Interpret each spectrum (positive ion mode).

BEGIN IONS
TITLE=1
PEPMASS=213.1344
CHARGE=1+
55.0546 43 C4H7+
70.0653 122 C4H8N+
72.0809 10 C4H10N+
81.0336 60 C5H5O+
82.0652 126 C5H8N+
83.0490 14 C5H7O+
84.0811 11 C5H10N+
87.0441 33 C4H7O2+
88.0758 17 C4H10NO+
94.0651 10 C6H8N+
95.0602 14 C5H7N2+
96.0807 12 C6H10N+
101.0595 49 C5H9O2+
110.0713 12 C5H8N3+
113.0821 78 C4H9N4+
114.0663 51 C4H8N3O+ loss of C5H9NO
115.0498 10 C4H7N2O2+ loss of C5H10N2
116.0704 17
121.0648 12
123.0916 31 C7H11N2+ loss of C2H6N2O2
125.0709 13 C6H9N2O+ loss of C3H8N2O
126.0545 35 C6H8NO2+ loss of C3H9N3
140.0344 12
150.1020 13 C8H12N3+ loss of CH5NO2
152.0704 10 C8H10NO2+ loss of CH7N3
154.0868 10 C8H12NO2+ loss of CH5N3
166.0972 12 C8H12N3O+ loss of CH5NO
168.0650 12
168.1132 45 C8H14N3O+ loss of CH3NO
172.9524 35
194.0785 15
194.0940 18
195.1099 34
195.1261 114
196.1085 107 C9H14N3O2+ loss of NH3
213.1356 999 precursor
END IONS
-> Composition C9H17N4O2+; not identified further. Estimated probability 0.98. Eluted at 24 s.

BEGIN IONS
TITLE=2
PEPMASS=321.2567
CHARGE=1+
81.0701 36 C6H9+
95.0852 74 C7H11+
109.1009 38 C8H13+
121.1012 34 C9H13+
159.1166 53 C12H15+
201.0481 37
225.1632 66 C17H21+ loss of C7H12
265.1944 38 C20H25+ loss of C4H8
321.2577 999 precursor
END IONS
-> Best ion formula, uncertain: C24H33+. Estimated probability 0.73. Eluted at 315 s.

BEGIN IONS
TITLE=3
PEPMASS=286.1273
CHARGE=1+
55.0546 118 C4H7+
56.0498 13 C3H6N+
70.0651 68 C4H8N+
83.0490 31 C5H7O+
84.0805 77 C5H10N+
95.0601 18
101.0596 209 C5H9O2+
110.0707 34
114.0657 79
116.0705 19
122.0602 146 C7H8NO+
124.0393 46 C6H6NO2+
138.0546 83 C7H8NO2+
142.0858 16 C7H12NO2+
150.0541 22 C8H8NO2+
160.0960 16 C7H14NO3+
168.0656 148 C8H10NO3+
174.9902 24
185.0916 25
186.0745 23
193.0009 21
214.1180 18
222.1114 121 C12H16NO3+ loss of CH2O2 + H2O
225.1223 65
227.0132 16
238.1070 285 C12H16NO4+ loss of CH4O2
240.1340 19
241.1174 20
250.1075 31 C13H16NO4+ loss of 2 H2O
268.0743 17
268.1171 210 C13H18NO5+ loss of H2O
269.1144 17
286.1270 999 precursor
END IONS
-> Ion C13H20NO6+; neutral C13H19NO6, RDBE 5; structure open. Eluted at 21 s.

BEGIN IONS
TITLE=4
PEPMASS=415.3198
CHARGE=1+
67.0543 84
79.0543 86
81.0699 277
93.0699 89 C7H9+
95.0853 411 C7H11+
97.1009 158
105.0695 291 C8H9+
107.0853 696 C8H11+
109.1010 340 C8H13+
119.0854 435 C9H11+
121.1010 329 C9H13+
133.1013 519 C10H13+
135.1165 150 C10H15+
145.1008 341 C11H13+
147.1165 494 C11H15+
149.1317 88 C11H17+
159.1163 628 C12H15+
161.1324 422 C12H17+
173.1324 347 C13H17+
175.1476 125 C13H19+
177.1275 88
199.1482 122 C15H19+
201.1638 70 C15H21+
213.1634 335 C16H21+
227.1799 105 C17H23+
231.1750 76
247.9385 75
253.1947 84 C19H25+
255.2101 85 C19H27+
289.2160 400 C19H29O2+
291.2301 74 C19H31O2+
303.2296 459
323.2038 76
375.2495 146
397.3107 849 C27H41O2+ loss of H2O
415.3239 999 precursor
END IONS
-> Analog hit: Latimerol | CC(CCCC(CO)CO)C1CCC2C3C(O)CC4CC(O)CCC4(C)C3CC(O)C12C | [M+H-2H2O]+ | delta -2.0157 | -H2. Ion formula C27H43O3+. The link is tentative. Eluted at 317 s.

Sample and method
Organism: Rattus
Instrument: Q Exactive
Preparation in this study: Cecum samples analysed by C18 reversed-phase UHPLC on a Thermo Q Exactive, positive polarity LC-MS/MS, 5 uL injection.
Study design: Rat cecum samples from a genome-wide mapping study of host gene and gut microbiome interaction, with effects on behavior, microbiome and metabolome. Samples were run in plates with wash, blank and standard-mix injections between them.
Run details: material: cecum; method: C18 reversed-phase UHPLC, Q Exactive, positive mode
Title: SEED - Rat Cecum
